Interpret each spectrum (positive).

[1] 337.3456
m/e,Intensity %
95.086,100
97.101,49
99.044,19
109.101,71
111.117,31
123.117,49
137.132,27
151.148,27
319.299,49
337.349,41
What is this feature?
Ion C23H45O+, likely [M+H]+ of C23H44O; structure open. Retention 2148 s.
Possible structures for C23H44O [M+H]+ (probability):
  tricos-14-en-6-one, CCCCCCCCC=CCCCCCCCC(=O)CCCCC: 9%
  tricos-14-en-2-one, CCCCCCCCC=CCCCCCCCCCCCC(C)=O: 4%
  something else: 87%
Peak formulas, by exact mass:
  337.349 C23H45O+ precursor
  151.148 C11H19+ (C12H26O lost)
  137.132 C10H17+
  123.117 C9H15+
  111.117 C8H15+
  109.101 C8H13+
  97.101 C7H13+
  95.086 C7H11+

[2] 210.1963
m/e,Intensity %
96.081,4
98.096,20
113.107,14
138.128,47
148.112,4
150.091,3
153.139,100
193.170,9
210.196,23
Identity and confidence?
Ion C12H24N3+, likely [M+H]+ of C12H23N3; structure open. Retention 2298 s.
Peak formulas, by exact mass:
  210.196 C12H24N3+ precursor
  193.170 C12H21N2+ (NH3 lost)
  153.139 C9H17N2+ (C3H7N lost)
  138.128 C9H16N+ (C3H8N2 lost)
  113.107 C6H13N2+ (C6H11N lost)
  98.096 C6H12N+ (C6H12N2 lost)
  96.081 C6H10N+ (C6H14N2 lost)

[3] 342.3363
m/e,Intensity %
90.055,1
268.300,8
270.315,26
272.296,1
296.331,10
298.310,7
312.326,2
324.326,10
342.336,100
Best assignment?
Ion C21H44NO2+, likely [M+H]+ of C21H43NO2; structure open. Retention 2169 s.
Possible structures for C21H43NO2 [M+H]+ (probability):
  2-hydroxy-N-octadecylpropanamide, CCCCCCCCCCCCCCCCCCNC(=O)C(C)O: 18%
  something else: 82%
Peak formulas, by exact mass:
  342.336 C21H44NO2+ precursor
  324.326 C21H42NO+ (H2O lost)
  312.326 C20H42NO+ (CH2O lost)
  298.310 C19H40NO+ (C2H4O lost)
  296.331 C20H42N+ (CH2O2 lost)
  270.315 C18H40N+ (C3H4O2 lost)
  268.300 C18H38N+ (C3H6O2 lost)

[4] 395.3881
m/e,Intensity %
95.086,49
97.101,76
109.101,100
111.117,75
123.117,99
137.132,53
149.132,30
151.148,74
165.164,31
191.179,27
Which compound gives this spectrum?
Ion C26H51O2+, likely [M+H]+ of C26H50O2; structure open. Retention 2095 s.
Peak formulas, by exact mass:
  191.179 C14H23+
  165.164 C12H21+
  151.148 C11H19+
  149.132 C11H17+
  137.132 C10H17+
  123.117 C9H15+
  111.117 C8H15+
  109.101 C8H13+
  97.101 C7H13+
  95.086 C7H11+

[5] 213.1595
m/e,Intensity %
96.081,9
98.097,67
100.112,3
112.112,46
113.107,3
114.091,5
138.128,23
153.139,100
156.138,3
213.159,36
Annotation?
Ion C11H21N2O2+, likely [M+H]+ of C11H20N2O2; structure open. Retention 2230 s.
Peak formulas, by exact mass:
  213.159 C11H21N2O2+ precursor
  153.139 C9H17N2+ (C2H4O2 lost)
  138.128 C9H16N+ (C2H5NO2 lost)
  114.091 C6H12NO+ (C5H9NO lost)
  112.112 C7H14N+ (C4H7NO2 lost)
  98.097 C6H12N+ (C5H9NO2 lost)
  96.081 C6H10N+ (C5H11NO2 lost)

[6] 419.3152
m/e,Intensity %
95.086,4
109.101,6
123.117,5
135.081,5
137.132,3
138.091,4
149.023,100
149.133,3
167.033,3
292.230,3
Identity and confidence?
Composition C26H43O4+; not identified further. Likely class: Benzene and substituted derivatives. Retention 2398 s.
Possible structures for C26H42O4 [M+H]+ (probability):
  Diisononyl phthalate, CC(C)CCCCCCOC(=O)c1ccccc1C(=O)OCCCCCCC(C)C: 10%
  Octyl decyl phthalate, CCCCCCCCCCOC(=O)c1ccccc1C(=O)OCCCCCCCC: 6%
  Dinonyl phthalate, CCCCCCCCCOC(=O)c1ccccc1C(=O)OCCCCCCCCC: 6%
  bis(2-ethylheptyl) benzene-1,2-dicarboxylate, CCCCCC(CC)COC(=O)c1ccccc1C(=O)OCC(CC)CCCCC: 4%
  something else: 74%
Peak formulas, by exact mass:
  149.023 C8H5O3+
  135.081 C9H11O+
  123.117 C9H15+
  109.101 C8H13+
  95.086 C7H11+

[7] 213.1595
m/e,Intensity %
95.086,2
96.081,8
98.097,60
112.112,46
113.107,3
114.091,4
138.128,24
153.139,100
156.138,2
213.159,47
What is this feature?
Ion C11H21N2O2+, likely [M+H]+ of C11H20N2O2; structure open. Retention 2294 s.
Peak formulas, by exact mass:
  213.159 C11H21N2O2+ precursor
  153.139 C9H17N2+ (C2H4O2 lost)
  138.128 C9H16N+ (C2H5NO2 lost)
  114.091 C6H12NO+ (C5H9NO lost)
  112.112 C7H14N+ (C4H7NO2 lost)
  98.097 C6H12N+ (C5H9NO2 lost)
  96.081 C6H10N+ (C5H11NO2 lost)

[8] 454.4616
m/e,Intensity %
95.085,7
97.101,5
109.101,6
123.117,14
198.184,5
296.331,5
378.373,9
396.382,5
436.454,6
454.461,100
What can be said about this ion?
Composition C29H60NO2+; not identified further. Retention 2367 s.
Peak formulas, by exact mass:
  454.461 C29H60NO2+ precursor
  436.454 C29H58NO+ (H2O lost)
  396.382 C25H50NO2+ (C4H10 lost)
  296.331 C20H42N+ (C9H18O2 lost)
  198.184 C12H24NO+
  123.117 C9H15+
  109.101 C8H13+
  97.101 C7H13+
  95.085 C7H11+

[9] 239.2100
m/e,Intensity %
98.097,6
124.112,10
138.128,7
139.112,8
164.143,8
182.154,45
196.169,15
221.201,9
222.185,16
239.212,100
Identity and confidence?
Composition C14H27N2O+; not identified further. Retention 2418 s.
Peak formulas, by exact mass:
  239.212 C14H27N2O+ precursor
  222.185 C14H24NO+ (NH3 lost)
  221.201 C14H25N2+ (H2O lost)
  196.169 C12H22NO+ (C2H5N lost)
  182.154 C11H20NO+ (C3H7N lost)
  164.143 C11H18N+ (C3H9NO lost)
  139.112 C9H15O+ (C5H12N2 lost)
  138.128 C9H16N+ (C5H11NO lost)
  124.112 C8H14N+ (C6H13NO lost)
  98.097 C6H12N+ (C8H15NO lost)

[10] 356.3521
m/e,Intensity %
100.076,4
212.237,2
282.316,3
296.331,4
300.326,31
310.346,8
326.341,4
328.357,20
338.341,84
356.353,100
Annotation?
Ion C22H46NO2+, likely [M+H]+ of C22H45NO2; structure open. Retention 2151 s.
Peak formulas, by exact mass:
  356.353 C22H46NO2+ precursor
  338.341 C22H44NO+ (H2O lost)
  328.357 C21H46NO+ (CO lost)
  326.341 C21H44NO+ (CH2O lost)
  310.346 C21H44N+ (CH2O2 lost)
  300.326 C19H42NO+ (C3H4O lost)
  296.331 C20H42N+ (C2H4O2 lost)
  100.076 C5H10NO+

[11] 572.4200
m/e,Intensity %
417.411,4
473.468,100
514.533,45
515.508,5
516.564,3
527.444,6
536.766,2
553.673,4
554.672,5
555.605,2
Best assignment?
Not annotated. Retention 2343 s.

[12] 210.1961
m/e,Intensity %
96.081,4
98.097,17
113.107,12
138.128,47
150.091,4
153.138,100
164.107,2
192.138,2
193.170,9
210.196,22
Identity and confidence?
Ion C12H24N3+, likely [M+H]+ of C12H23N3; structure open. Retention 2360 s.
Peak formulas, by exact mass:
  210.196 C12H24N3+ precursor
  193.170 C12H21N2+ (NH3 lost)
  153.138 C9H17N2+ (C3H7N lost)
  138.128 C9H16N+ (C3H8N2 lost)
  113.107 C6H13N2+ (C6H11N lost)
  98.097 C6H12N+ (C6H12N2 lost)

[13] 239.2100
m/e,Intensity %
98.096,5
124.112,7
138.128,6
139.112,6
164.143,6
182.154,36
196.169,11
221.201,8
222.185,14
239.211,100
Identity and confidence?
Ion C14H27N2O+, likely [M+H]+ of C14H26N2O; structure open. Retention 2355 s.
Peak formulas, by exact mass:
  239.211 C14H27N2O+ precursor
  222.185 C14H24NO+ (NH3 lost)
  221.201 C14H25N2+ (H2O lost)
  196.169 C12H22NO+ (C2H5N lost)
  182.154 C11H20NO+ (C3H7N lost)
  164.143 C11H18N+ (C3H9NO lost)
  139.112 C9H15O+ (C5H12N2 lost)
  138.128 C9H16N+ (C5H11NO lost)
  124.112 C8H14N+ (C6H13NO lost)
  98.096 C6H12N+ (C8H15NO lost)

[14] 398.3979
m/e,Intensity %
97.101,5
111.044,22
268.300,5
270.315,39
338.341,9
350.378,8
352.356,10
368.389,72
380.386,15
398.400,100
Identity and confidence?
Ion C25H52NO2+, likely [M+H]+ of C25H51NO2; structure open. Retention 2258 s.
Peak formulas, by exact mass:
  398.400 C25H52NO2+ precursor
  368.389 C24H50NO+ (CH2O lost)
  352.356 C23H46NO+ (C2H6O lost)
  350.378 C24H48N+ (CH4O2 lost)
  338.341 C22H44NO+ (C3H8O lost)
  270.315 C18H40N+ (C7H12O2 lost)
  268.300 C18H38N+ (C7H14O2 lost)
  97.101 C7H13+

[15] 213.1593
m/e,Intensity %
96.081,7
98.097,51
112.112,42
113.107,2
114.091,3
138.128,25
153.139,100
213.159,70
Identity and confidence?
Ion C11H21N2O2+, likely [M+H]+ of C11H20N2O2; structure open. Retention 2098 s.
Peak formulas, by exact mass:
  213.159 C11H21N2O2+ precursor
  153.139 C9H17N2+ (C2H4O2 lost)
  138.128 C9H16N+ (C2H5NO2 lost)
  112.112 C7H14N+ (C4H7NO2 lost)
  98.097 C6H12N+ (C5H9NO2 lost)
  96.081 C6H10N+ (C5H11NO2 lost)

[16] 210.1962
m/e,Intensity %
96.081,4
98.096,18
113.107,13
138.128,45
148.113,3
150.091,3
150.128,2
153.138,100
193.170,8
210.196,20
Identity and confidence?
Ion C12H24N3+, likely [M+H]+ of C12H23N3; structure open. Retention 2171 s.
Peak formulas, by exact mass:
  210.196 C12H24N3+ precursor
  193.170 C12H21N2+ (NH3 lost)
  153.138 C9H17N2+ (C3H7N lost)
  138.128 C9H16N+ (C3H8N2 lost)
  113.107 C6H13N2+ (C6H11N lost)
  98.096 C6H12N+ (C6H12N2 lost)

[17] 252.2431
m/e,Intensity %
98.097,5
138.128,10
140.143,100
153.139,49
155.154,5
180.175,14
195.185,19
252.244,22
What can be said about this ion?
Ion C15H30N3+, likely [M+H]+ of C15H29N3; structure open. Retention 2405 s.
Peak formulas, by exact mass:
  252.244 C15H30N3+ precursor
  195.185 C12H23N2+ (C3H7N lost)
  180.175 C12H22N+ (C3H8N2 lost)
  155.154 C9H19N2+ (C6H11N lost)
  153.139 C9H17N2+ (C6H13N lost)
  140.143 C9H18N+ (C6H12N2 lost)
  138.128 C9H16N+ (C6H14N2 lost)
  98.097 C6H12N+ (C9H18N2 lost)

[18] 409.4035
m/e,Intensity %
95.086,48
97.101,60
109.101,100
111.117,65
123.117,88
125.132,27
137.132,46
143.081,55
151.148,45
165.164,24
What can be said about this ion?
Ion C27H53O2+, likely [M+H]+ of C27H52O2; structure open. Retention 2221 s.
Peak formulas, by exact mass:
  165.164 C12H21+
  151.148 C11H19+
  137.132 C10H17+
  125.132 C9H17+
  123.117 C9H15+
  111.117 C8H15+
  109.101 C8H13+
  97.101 C7H13+
  95.086 C7H11+

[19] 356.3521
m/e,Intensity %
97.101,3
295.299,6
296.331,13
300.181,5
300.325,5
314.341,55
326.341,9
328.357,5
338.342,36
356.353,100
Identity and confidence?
Ion C22H46NO2+, likely [M+H]+ of C22H45NO2; structure open. Retention 2088 s.
Peak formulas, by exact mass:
  356.353 C22H46NO2+ precursor
  338.342 C22H44NO+ (H2O lost)
  328.357 C21H46NO+ (CO lost)
  326.341 C21H44NO+ (CH2O lost)
  314.341 C20H44NO+ (C2H2O lost)
  300.325 C19H42NO+ (C3H4O lost)
  296.331 C20H42N+ (C2H4O2 lost)
  295.299 C20H39O+ (C2H7NO lost)
  97.101 C7H13+

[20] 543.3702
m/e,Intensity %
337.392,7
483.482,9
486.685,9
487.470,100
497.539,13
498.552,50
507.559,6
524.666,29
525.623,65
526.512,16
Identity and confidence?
Not annotated. Retention 2278 s.

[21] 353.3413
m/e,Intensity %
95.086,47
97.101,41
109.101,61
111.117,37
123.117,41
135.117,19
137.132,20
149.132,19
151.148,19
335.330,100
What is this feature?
Ion C23H45O2+, likely [M+H]+ of C23H44O2; structure open. Retention 2420 s.
Peak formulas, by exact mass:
  335.330 C23H43O+ (H2O lost)
  151.148 C11H19+
  149.132 C11H17+
  137.132 C10H17+
  135.117 C10H15+
  123.117 C9H15+
  111.117 C8H15+
  109.101 C8H13+
  97.101 C7H13+
  95.086 C7H11+

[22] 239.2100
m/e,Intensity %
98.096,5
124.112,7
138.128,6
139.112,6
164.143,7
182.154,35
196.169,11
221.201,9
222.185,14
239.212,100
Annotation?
Composition C14H27N2O+; not identified further. Retention 2282 s.
Peak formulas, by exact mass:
  239.212 C14H27N2O+ precursor
  222.185 C14H24NO+ (NH3 lost)
  221.201 C14H25N2+ (H2O lost)
  196.169 C12H22NO+ (C2H5N lost)
  182.154 C11H20NO+ (C3H7N lost)
  164.143 C11H18N+ (C3H9NO lost)
  139.112 C9H15O+ (C5H12N2 lost)
  138.128 C9H16N+ (C5H11NO lost)
  124.112 C8H14N+ (C6H13NO lost)
  98.096 C6H12N+ (C8H15NO lost)

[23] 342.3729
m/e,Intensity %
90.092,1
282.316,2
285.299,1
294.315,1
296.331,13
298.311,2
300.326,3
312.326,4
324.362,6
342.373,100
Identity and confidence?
Ion C22H48NO+, likely [M+H]+ of C22H47NO; structure open. Retention 2407 s.
Possible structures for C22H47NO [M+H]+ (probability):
  3-[methyl(octadecyl)amino]propan-1-ol, CCCCCCCCCCCCCCCCCCN(C)CCCO: 12%
  something else: 88%
Peak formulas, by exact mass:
  342.373 C22H48NO+ precursor
  324.362 C22H46N+ (H2O lost)
  312.326 C20H42NO+ (C2H6 lost)
  300.326 C19H42NO+ (C3H6 lost)
  298.311 C19H40NO+ (C3H8 lost)
  296.331 C20H42N+ (C2H6O lost)
  294.315 C20H40N+ (C2H8O lost)
  282.316 C19H40N+ (C3H8O lost)
  90.092 C4H12NO+

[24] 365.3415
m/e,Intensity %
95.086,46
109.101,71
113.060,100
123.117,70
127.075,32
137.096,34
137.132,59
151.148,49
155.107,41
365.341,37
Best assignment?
Composition C24H45O2+; not identified further. Retention 2291 s.
Peak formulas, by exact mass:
  365.341 C24H45O2+ precursor
  155.107 C9H15O2+
  151.148 C11H19+
  137.132 C10H17+
  137.096 C9H13O+
  127.075 C7H11O2+
  123.117 C9H15+
  113.060 C6H9O2+
  109.101 C8H13+
  95.086 C7H11+

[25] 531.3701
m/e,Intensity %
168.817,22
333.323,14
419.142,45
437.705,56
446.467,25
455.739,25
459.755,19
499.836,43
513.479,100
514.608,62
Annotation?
Unknown. Retention 2341 s.

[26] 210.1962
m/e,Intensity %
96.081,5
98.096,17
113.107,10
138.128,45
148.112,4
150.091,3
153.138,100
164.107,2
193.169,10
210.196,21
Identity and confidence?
Ion C12H24N3+, likely [M+H]+ of C12H23N3; structure open. Retention 2106 s.
Peak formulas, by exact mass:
  210.196 C12H24N3+ precursor
  193.169 C12H21N2+ (NH3 lost)
  153.138 C9H17N2+ (C3H7N lost)
  138.128 C9H16N+ (C3H8N2 lost)
  113.107 C6H13N2+ (C6H11N lost)
  98.096 C6H12N+ (C6H12N2 lost)
  96.081 C6H10N+ (C6H14N2 lost)

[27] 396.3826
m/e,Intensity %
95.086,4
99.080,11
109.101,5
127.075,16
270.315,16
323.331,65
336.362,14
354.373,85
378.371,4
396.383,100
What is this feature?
Ion C25H50NO2+, likely [M+H]+ of C25H49NO2; structure open. Retention 2239 s.
Peak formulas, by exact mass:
  396.383 C25H50NO2+ precursor
  378.371 C25H48NO+ (H2O lost)
  354.373 C23H48NO+ (C2H2O lost)
  336.362 C23H46N+ (C2H4O2 lost)
  323.331 C22H43O+ (C3H7NO lost)
  270.315 C18H40N+ (C7H10O2 lost)
  127.075 C7H11O2+
  109.101 C8H13+
  99.080 C6H11O+
  95.086 C7H11+

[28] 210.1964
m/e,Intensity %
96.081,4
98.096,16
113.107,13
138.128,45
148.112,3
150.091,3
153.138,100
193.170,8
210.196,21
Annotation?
Ion C12H24N3+, likely [M+H]+ of C12H23N3; structure open. Retention 2428 s.
Peak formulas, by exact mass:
  210.196 C12H24N3+ precursor
  193.170 C12H21N2+ (NH3 lost)
  153.138 C9H17N2+ (C3H7N lost)
  138.128 C9H16N+ (C3H8N2 lost)
  113.107 C6H13N2+ (C6H11N lost)
  98.096 C6H12N+ (C6H12N2 lost)
  96.081 C6H10N+ (C6H14N2 lost)

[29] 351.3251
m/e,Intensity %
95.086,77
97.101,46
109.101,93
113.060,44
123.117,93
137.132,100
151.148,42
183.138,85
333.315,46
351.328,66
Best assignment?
Composition C23H43O2+; not identified further. Retention 2180 s.
Peak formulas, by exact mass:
  351.328 C23H43O2+ precursor
  333.315 C23H41O+ (H2O lost)
  183.138 C11H19O2+ (C12H24 lost)
  151.148 C11H19+
  137.132 C10H17+
  123.117 C9H15+
  113.060 C6H9O2+
  109.101 C8H13+
  97.101 C7H13+
  95.086 C7H11+

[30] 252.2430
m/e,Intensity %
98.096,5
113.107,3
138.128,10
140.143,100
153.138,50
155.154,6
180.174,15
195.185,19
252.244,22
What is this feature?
Ion C15H30N3+, likely [M+H]+ of C15H29N3; structure open. Retention 2145 s.
Peak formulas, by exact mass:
  252.244 C15H30N3+ precursor
  195.185 C12H23N2+ (C3H7N lost)
  180.174 C12H22N+ (C3H8N2 lost)
  155.154 C9H19N2+ (C6H11N lost)
  153.138 C9H17N2+ (C6H13N lost)
  140.143 C9H18N+ (C6H12N2 lost)
  138.128 C9H16N+ (C6H14N2 lost)
  98.096 C6H12N+ (C9H18N2 lost)

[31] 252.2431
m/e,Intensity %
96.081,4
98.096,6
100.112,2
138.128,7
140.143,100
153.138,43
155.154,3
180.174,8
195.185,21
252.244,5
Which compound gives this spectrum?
Ion C15H30N3+, likely [M+H]+ of C15H29N3; structure open. Retention 2343 s.
Peak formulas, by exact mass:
  252.244 C15H30N3+ precursor
  195.185 C12H23N2+ (C3H7N lost)
  180.174 C12H22N+ (C3H8N2 lost)
  153.138 C9H17N2+ (C6H13N lost)
  140.143 C9H18N+ (C6H12N2 lost)
  138.128 C9H16N+ (C6H14N2 lost)
  98.096 C6H12N+ (C9H18N2 lost)

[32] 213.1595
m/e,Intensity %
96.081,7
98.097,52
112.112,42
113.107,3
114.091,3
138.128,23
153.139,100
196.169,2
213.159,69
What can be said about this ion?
Ion C11H21N2O2+, likely [M+H]+ of C11H20N2O2; structure open. Retention 2388 s.
Peak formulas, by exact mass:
  213.159 C11H21N2O2+ precursor
  153.139 C9H17N2+ (C2H4O2 lost)
  138.128 C9H16N+ (C2H5NO2 lost)
  112.112 C7H14N+ (C4H7NO2 lost)
  98.097 C6H12N+ (C5H9NO2 lost)
  96.081 C6H10N+ (C5H11NO2 lost)

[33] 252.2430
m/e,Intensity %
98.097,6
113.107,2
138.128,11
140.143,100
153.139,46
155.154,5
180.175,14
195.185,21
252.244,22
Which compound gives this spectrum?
Ion C15H30N3+, likely [M+H]+ of C15H29N3; structure open. Retention 2211 s.
Peak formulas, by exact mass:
  252.244 C15H30N3+ precursor
  195.185 C12H23N2+ (C3H7N lost)
  180.175 C12H22N+ (C3H8N2 lost)
  155.154 C9H19N2+ (C6H11N lost)
  153.139 C9H17N2+ (C6H13N lost)
  140.143 C9H18N+ (C6H12N2 lost)
  138.128 C9H16N+ (C6H14N2 lost)
  98.097 C6H12N+ (C9H18N2 lost)

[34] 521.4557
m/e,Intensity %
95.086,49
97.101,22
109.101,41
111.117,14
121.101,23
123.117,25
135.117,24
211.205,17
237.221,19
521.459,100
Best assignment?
Ion C33H61O4+, likely [M+H-H2O]+ of C33H62O5; structure open. Likely class: Glycerolipids. Retention 2248 s.
Peak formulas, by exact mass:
  521.459 C33H61O4+ precursor
  237.221 C16H29O+
  211.205 C14H27O+
  135.117 C10H15+
  123.117 C9H15+
  121.101 C9H13+
  111.117 C8H15+
  109.101 C8H13+
  97.101 C7H13+
  95.086 C7H11+

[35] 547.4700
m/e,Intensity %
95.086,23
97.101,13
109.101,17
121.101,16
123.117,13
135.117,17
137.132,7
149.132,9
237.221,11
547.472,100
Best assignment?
Ion C35H63O4+, likely [M+H-H2O]+ of C35H64O5; structure open. Likely class: Glycerolipids. Retention 2386 s.
Peak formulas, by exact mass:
  547.472 C35H63O4+ precursor
  237.221 C16H29O+
  149.132 C11H17+
  137.132 C10H17+
  135.117 C10H15+
  123.117 C9H15+
  121.101 C9H13+
  109.101 C8H13+
  97.101 C7H13+
  95.086 C7H11+

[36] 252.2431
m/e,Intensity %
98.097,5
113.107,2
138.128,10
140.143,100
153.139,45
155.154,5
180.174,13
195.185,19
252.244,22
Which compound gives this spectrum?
Ion C15H30N3+, likely [M+H]+ of C15H29N3; structure open. Retention 2276 s.
Peak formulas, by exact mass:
  252.244 C15H30N3+ precursor
  195.185 C12H23N2+ (C3H7N lost)
  180.174 C12H22N+ (C3H8N2 lost)
  155.154 C9H19N2+ (C6H11N lost)
  153.139 C9H17N2+ (C6H13N lost)
  140.143 C9H18N+ (C6H12N2 lost)
  138.128 C9H16N+ (C6H14N2 lost)
  98.097 C6H12N+ (C9H18N2 lost)

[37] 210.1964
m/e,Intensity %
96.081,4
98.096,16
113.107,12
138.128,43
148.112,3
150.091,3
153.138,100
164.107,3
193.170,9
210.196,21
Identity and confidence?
Ion C12H24N3+, likely [M+H]+ of C12H23N3; structure open. Retention 2233 s.
Peak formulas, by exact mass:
  210.196 C12H24N3+ precursor
  193.170 C12H21N2+ (NH3 lost)
  153.138 C9H17N2+ (C3H7N lost)
  138.128 C9H16N+ (C3H8N2 lost)
  113.107 C6H13N2+ (C6H11N lost)
  98.096 C6H12N+ (C6H12N2 lost)
  96.081 C6H10N+ (C6H14N2 lost)

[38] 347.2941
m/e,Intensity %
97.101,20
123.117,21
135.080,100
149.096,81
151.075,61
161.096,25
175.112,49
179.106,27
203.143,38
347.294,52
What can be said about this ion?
Composition C23H39O2+; not identified further. Retention 2126 s.
Peak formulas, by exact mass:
  347.294 C23H39O2+ precursor
  203.143 C14H19O+ (C9H20O lost)
  179.106 C11H15O2+ (C12H24 lost)
  175.112 C12H15O+ (C11H24O lost)
  161.096 C11H13O+ (C12H26O lost)
  151.075 C9H11O2+ (C14H28 lost)
  149.096 C10H13O+ (C13H26O lost)
  135.080 C9H11O+
  123.117 C9H15+
  97.101 C7H13+

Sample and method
Organism or sample type: Homo sapiens
Acquired on: LTQ Orbitrap Velos
Time: 24 h
Material: primary human airway epithelial cells
Method: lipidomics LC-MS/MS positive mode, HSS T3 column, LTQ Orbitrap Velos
Treatment: icMERS-CoV infection
Dataset: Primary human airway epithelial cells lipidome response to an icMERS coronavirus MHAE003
